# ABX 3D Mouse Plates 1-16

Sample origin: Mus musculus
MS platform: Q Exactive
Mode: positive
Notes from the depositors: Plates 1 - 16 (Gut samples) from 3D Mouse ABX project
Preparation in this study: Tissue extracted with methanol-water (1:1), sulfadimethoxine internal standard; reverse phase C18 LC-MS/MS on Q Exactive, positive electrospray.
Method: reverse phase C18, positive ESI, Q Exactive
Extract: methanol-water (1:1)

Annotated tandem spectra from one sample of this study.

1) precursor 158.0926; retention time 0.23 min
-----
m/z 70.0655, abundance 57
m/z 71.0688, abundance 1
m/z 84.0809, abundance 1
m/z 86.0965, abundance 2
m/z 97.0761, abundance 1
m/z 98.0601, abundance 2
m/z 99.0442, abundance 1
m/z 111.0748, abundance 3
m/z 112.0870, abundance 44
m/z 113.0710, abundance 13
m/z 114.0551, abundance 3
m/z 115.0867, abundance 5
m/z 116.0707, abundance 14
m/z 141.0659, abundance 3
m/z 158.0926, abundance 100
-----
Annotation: Ion formula C6H12N3O2+; adduct and structure open. Likely class: Carboxylic acids and derivatives. May be an in-source fragment.
Peaks:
  m/z 70.0655 C4H8N+ loss of C2H4N2O2
  m/z 112.0870 C5H10N3+ loss of CH2O2
  m/z 113.0710 C5H9N2O+ loss of CH3NO
  m/z 114.0551 C5H8NO2+ loss of CH4N2
  m/z 115.0867 C5H11N2O+ loss of HNCO
  m/z 116.0707 C5H10NO2+ loss of CH2N2
  m/z 141.0659 C6H9N2O2+ loss of NH3
  m/z 158.0926 precursor

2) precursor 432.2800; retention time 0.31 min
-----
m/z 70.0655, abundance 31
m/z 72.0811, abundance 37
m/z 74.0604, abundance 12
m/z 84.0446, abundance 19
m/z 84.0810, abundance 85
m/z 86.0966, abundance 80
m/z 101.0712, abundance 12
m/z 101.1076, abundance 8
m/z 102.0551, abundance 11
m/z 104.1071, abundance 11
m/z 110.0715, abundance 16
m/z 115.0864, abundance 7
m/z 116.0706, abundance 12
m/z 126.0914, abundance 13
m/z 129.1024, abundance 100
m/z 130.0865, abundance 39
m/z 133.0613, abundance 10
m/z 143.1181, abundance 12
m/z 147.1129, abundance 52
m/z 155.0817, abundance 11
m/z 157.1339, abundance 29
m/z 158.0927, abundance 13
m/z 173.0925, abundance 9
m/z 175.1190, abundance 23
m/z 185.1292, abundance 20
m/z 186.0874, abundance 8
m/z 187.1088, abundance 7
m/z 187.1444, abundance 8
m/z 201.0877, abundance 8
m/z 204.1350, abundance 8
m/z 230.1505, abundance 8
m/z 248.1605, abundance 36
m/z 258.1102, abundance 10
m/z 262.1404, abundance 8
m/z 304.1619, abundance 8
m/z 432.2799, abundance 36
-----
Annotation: C19H38N5O6+; most likely C19H37N5O6 as [M+H]+. No structure assigned. Likely class: Polypeptides.
Peaks:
  m/z 70.0655 C4H8N+
  m/z 72.0811 C4H10N+
  m/z 74.0604 C3H8NO+
  m/z 84.0446 C4H6NO+
  m/z 84.0810 C5H10N+
  m/z 86.0966 C5H12N+
  m/z 101.0712 C4H9N2O+
  m/z 101.1076 C5H13N2+
  m/z 102.0551 C4H8NO2+
  m/z 104.1071 C5H14NO+
  m/z 110.0715 C5H8N3+
  m/z 115.0864 C5H11N2O+
  m/z 116.0706 C5H10NO2+
  m/z 126.0914 C7H12NO+
  m/z 129.1024 C6H13N2O+
  m/z 130.0865 C6H12NO2+
  m/z 133.0613 C4H9N2O3+
  m/z 143.1181 C7H15N2O+
  m/z 147.1129 C6H15N2O2+
  m/z 155.0817 C7H11N2O2+
  m/z 157.1339 C8H17N2O+
  m/z 158.0927 C6H12N3O2+
  m/z 173.0925 C7H13N2O3+
  m/z 175.1190 C6H15N4O2+
  m/z 185.1292 C9H17N2O2+
  m/z 186.0874 C7H12N3O3+
  m/z 187.1088 C8H15N2O3+
  m/z 187.1444 C9H19N2O2+
  m/z 201.0877 C8H13N2O4+
  m/z 204.1350 C8H18N3O3+
  m/z 230.1505 C10H20N3O3+
  m/z 248.1605 C10H22N3O4+
  m/z 262.1404 C10H20N3O5+
  m/z 304.1619 C11H22N5O5+
  m/z 432.2799 precursor

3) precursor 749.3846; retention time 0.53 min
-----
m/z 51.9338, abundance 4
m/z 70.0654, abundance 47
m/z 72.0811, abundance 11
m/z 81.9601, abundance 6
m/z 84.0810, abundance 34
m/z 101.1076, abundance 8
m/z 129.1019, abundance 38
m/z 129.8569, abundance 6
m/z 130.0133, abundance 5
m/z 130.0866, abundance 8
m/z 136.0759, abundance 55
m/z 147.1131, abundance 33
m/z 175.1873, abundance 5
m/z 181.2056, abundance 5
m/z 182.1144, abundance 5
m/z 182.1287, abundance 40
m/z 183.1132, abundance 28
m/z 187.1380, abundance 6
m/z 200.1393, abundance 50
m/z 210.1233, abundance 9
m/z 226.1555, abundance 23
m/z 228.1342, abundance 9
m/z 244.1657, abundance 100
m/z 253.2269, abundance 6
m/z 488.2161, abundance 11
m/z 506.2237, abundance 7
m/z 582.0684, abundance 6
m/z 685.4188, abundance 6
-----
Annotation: C34H53N8O11+; most likely C34H52N8O11 as [M+H]+. No structure assigned. Likely class: Polypeptides.
Peaks:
  m/z 70.0654 C4H8N+
  m/z 72.0811 C4H10N+
  m/z 84.0810 C5H10N+
  m/z 101.1076 C5H13N2+
  m/z 129.1019 C6H13N2O+
  m/z 130.0133 C4H4NO4+
  m/z 130.0866 C6H12NO2+
  m/z 136.0759 C8H10NO+
  m/z 147.1131 C6H15N2O2+
  m/z 182.1287 C9H16N3O+
  m/z 183.1132 C9H15N2O2+
  m/z 200.1393 C9H18N3O2+
  m/z 210.1233 C10H16N3O2+
  m/z 226.1555 C11H20N3O2+
  m/z 228.1342 C10H18N3O3+
  m/z 244.1657 C11H22N3O3+
  m/z 253.2269 C15H29N2O+

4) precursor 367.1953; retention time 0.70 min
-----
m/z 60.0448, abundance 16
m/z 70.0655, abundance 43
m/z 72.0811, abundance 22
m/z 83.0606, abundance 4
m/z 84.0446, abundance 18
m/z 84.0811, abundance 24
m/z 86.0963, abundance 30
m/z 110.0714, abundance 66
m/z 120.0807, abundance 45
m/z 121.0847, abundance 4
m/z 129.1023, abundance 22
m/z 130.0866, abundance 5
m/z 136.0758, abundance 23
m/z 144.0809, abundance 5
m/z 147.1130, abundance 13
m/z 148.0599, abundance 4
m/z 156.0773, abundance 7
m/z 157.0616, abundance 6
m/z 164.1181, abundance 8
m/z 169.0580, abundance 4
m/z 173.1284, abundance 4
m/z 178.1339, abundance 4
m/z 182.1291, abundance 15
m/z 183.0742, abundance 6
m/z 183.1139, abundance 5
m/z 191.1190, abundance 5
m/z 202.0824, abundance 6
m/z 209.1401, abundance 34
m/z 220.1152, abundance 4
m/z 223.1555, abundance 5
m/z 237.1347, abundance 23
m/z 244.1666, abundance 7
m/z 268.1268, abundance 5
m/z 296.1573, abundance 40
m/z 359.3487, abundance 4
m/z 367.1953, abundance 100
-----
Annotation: C15H28N4NaO5+; most likely C15H28N4O5 as [M+Na]+. No structure assigned. Another ion of the same compound would help confirm this.
Peaks:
  m/z 60.0448 C2H6NO+
  m/z 70.0655 C4H8N+
  m/z 72.0811 C4H10N+
  m/z 83.0606 C4H7N2+
  m/z 84.0446 C4H6NO+
  m/z 84.0811 C5H10N+
  m/z 86.0963 C5H12N+
  m/z 110.0714 C5H8N3+
  m/z 120.0807 C8H10N+
  m/z 129.1023 C6H13N2O+
  m/z 130.0866 C6H12NO2+
  m/z 136.0758 C8H10NO+
  m/z 144.0809 C10H10N+
  m/z 147.1130 C6H15N2O2+
  m/z 148.0599 C5H10NO4+
  m/z 156.0773 C6H10N3O2+
  m/z 164.1181 C9H14N3+
  m/z 169.0580 C5H10N2NaO3+
  m/z 173.1284 C8H17N2O2+
  m/z 178.1339 C10H16N3+
  m/z 182.1291 C9H16N3O+
  m/z 183.0742 C6H12N2NaO3+
  m/z 191.1190 C11H15N2O+
  m/z 202.0824 C7H12N3O4+
  m/z 209.1401 C10H17N4O+
  m/z 223.1555 C11H19N4O+
  m/z 237.1347 C11H17N4O2+
  m/z 268.1268 C10H19N3NaO4+ loss of C5H9NO
  m/z 296.1573 C12H23N3NaO4+ loss of C3H5NO
  m/z 367.1953 precursor

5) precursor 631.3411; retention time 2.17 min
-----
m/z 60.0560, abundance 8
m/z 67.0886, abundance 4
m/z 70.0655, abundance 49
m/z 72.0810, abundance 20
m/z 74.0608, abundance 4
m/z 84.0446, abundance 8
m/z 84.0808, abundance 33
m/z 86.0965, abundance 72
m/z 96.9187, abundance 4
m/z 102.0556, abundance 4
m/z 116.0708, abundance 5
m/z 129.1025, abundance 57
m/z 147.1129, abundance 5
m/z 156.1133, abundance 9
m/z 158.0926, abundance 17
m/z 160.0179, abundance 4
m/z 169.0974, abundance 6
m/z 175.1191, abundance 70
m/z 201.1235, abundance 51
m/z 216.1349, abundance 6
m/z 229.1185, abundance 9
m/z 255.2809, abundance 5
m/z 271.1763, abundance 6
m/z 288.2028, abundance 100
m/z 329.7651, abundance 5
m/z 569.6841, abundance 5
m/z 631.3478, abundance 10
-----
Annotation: C26H47N8O10+; most likely C26H46N8O10 as [M+H]+. No structure assigned.
Peaks:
  m/z 70.0655 C4H8N+
  m/z 72.0810 C4H10N+
  m/z 74.0608 C3H8NO+
  m/z 84.0446 C4H6NO+
  m/z 84.0808 C5H10N+
  m/z 86.0965 C5H12N+
  m/z 102.0556 C4H8NO2+
  m/z 116.0708 C5H10NO2+
  m/z 129.1025 C6H13N2O+
  m/z 147.1129 C6H15N2O2+
  m/z 156.1133 C7H14N3O+
  m/z 158.0926 C6H12N3O2+
  m/z 169.0974 C8H13N2O2+
  m/z 175.1191 C6H15N4O2+
  m/z 201.1235 C9H17N2O3+
  m/z 216.1349 C9H18N3O3+
  m/z 229.1185 C10H17N2O4+
  m/z 271.1763 C12H23N4O3+
  m/z 288.2028 C12H26N5O3+
  m/z 631.3478 precursor

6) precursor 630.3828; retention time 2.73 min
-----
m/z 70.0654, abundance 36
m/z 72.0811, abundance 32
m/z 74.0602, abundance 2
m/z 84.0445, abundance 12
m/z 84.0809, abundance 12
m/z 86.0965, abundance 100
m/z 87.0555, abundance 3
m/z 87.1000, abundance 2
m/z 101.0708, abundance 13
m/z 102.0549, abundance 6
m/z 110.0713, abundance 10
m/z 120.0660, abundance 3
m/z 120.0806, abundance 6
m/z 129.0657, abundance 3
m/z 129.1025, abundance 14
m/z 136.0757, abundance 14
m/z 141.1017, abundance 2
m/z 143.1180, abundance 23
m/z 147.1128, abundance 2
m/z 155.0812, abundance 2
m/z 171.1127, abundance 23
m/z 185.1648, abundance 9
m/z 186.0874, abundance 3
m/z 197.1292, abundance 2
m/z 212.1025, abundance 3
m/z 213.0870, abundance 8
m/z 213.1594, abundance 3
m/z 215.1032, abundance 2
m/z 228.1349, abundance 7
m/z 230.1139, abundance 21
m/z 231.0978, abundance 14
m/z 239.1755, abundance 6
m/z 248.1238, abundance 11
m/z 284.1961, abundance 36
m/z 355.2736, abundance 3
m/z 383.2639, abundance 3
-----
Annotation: Ion formula C28H52N7O9+; adduct and structure open.
Peaks:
  m/z 70.0654 C4H8N+
  m/z 72.0811 C4H10N+
  m/z 84.0445 C4H6NO+
  m/z 84.0809 C5H10N+
  m/z 86.0965 C5H12N+
  m/z 101.0708 C4H9N2O+
  m/z 102.0549 C4H8NO2+
  m/z 110.0713 C5H8N3+
  m/z 120.0806 C8H10N+
  m/z 129.1025 C6H13N2O+
  m/z 136.0757 C8H10NO+
  m/z 143.1180 C7H15N2O+
  m/z 171.1127 C8H15N2O2+
  m/z 185.1648 C10H21N2O+
  m/z 213.0870 C9H13N2O4+
  m/z 228.1349 C10H18N3O3+
  m/z 230.1139 C9H16N3O4+
  m/z 231.0978 C9H15N2O5+
  m/z 239.1755 C13H23N2O2+
  m/z 248.1238 C9H18N3O5+

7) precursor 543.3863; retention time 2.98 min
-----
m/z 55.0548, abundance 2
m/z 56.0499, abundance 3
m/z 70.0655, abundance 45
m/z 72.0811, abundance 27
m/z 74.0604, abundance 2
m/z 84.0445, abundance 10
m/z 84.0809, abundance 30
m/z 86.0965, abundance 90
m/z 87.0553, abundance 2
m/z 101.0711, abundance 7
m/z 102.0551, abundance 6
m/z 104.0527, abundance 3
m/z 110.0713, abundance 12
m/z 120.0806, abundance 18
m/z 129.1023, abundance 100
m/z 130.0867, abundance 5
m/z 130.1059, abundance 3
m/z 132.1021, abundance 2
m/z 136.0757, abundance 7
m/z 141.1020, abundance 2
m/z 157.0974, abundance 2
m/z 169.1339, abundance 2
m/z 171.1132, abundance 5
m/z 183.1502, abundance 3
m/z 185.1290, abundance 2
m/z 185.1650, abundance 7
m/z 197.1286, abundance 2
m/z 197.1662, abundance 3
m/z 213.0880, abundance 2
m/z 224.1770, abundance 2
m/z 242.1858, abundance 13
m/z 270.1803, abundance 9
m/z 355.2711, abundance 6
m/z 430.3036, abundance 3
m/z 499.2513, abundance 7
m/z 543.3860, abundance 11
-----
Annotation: C26H51N6O6+; most likely C26H50N6O6 as [M+H]+. No structure assigned.
Peaks:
  m/z 70.0655 C4H8N+
  m/z 72.0811 C4H10N+
  m/z 84.0445 C4H6NO+
  m/z 84.0809 C5H10N+
  m/z 86.0965 C5H12N+
  m/z 101.0711 C4H9N2O+
  m/z 102.0551 C4H8NO2+
  m/z 110.0713 C5H8N3+
  m/z 120.0806 C8H10N+
  m/z 129.1023 C6H13N2O+
  m/z 130.0867 C6H12NO2+
  m/z 136.0757 C8H10NO+
  m/z 171.1132 C8H15N2O2+
  m/z 185.1650 C10H21N2O+
  m/z 242.1858 C12H24N3O2+
  m/z 355.2711 C18H35N4O3+
  m/z 543.3860 precursor

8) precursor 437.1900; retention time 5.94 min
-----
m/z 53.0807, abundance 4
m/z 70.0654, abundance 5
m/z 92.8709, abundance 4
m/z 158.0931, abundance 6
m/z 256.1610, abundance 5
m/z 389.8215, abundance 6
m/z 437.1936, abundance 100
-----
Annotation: Unknown.

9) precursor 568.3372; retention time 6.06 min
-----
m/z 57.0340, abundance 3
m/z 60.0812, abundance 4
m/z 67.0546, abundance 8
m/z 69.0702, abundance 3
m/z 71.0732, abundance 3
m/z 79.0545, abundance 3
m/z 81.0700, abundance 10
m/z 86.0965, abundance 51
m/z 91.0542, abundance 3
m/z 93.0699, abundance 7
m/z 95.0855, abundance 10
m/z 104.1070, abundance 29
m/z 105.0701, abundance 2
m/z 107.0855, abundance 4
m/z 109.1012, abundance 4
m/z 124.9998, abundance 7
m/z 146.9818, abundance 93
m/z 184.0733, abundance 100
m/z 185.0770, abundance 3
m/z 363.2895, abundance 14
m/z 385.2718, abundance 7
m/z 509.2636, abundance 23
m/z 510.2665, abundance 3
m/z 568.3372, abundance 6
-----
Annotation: Ion formula C28H52NNaO7P+; adduct and structure open. Likely class: Glycerophospholipids.
Peaks:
  m/z 67.0546 C5H7+
  m/z 81.0700 C6H9+
  m/z 86.0965 C5H12N+
  m/z 93.0699 C7H9+
  m/z 95.0855 C7H11+
  m/z 104.1070 C5H14NO+
  m/z 146.9818 C2H5NaO4P+
  m/z 363.2895 C23H39O3+
  m/z 509.2636 C25H43NaO7P+ loss of C3H9N
  m/z 568.3372 precursor
